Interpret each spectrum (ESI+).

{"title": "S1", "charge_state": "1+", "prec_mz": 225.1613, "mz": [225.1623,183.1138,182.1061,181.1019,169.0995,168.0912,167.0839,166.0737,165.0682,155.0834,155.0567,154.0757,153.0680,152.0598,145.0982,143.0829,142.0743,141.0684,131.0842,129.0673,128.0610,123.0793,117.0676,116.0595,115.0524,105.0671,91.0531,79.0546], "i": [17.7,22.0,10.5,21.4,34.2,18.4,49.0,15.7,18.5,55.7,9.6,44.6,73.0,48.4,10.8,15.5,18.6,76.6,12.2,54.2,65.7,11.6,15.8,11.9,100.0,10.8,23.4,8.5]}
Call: Ion formula C15H22Na+; adduct and structure open. Another ion of the same compound would help confirm this. (p = 0.91). RT = 416 s.
Peak assignments: 225.1623 precursor | 79.0546 C6H7+

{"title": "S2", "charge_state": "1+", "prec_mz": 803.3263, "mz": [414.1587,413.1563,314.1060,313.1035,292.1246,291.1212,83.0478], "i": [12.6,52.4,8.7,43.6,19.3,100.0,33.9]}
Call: Ion formula C42H52NaO14+; adduct and structure open. (p = 0.91). RT = 448 s.
Peak assignments: 413.1563 C21H26NaO7+ | 313.1035 C16H18NaO5+

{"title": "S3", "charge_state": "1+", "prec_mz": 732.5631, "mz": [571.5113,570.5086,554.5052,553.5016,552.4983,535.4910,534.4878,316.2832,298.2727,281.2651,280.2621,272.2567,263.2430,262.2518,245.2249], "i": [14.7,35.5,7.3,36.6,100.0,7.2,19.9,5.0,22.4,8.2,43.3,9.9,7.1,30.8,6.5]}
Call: Ion C40H78NO10+, likely [M+H]+ of C40H77NO10; structure open. (p = 0.99). RT = 571 s.
Peak assignments: 570.5086 C34H68NO5+ | 552.4983 C34H66NO4+ | 534.4878 C34H64NO3+ | 316.2832 C18H38NO3+ | 298.2727 C18H36NO2+ | 280.2621 C18H34NO+ | 272.2567 C16H34NO2+ | 262.2518 C18H32N+ | 245.2249 C18H29+

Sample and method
Source given for the study: food metagenome
MS platform: maXis
Study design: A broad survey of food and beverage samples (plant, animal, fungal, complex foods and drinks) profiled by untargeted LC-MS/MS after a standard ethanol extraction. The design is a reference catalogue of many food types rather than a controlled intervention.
Material: not entered
Method: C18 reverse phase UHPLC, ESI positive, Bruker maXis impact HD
Dataset: GFOP - Food - Beverage - Data set 1
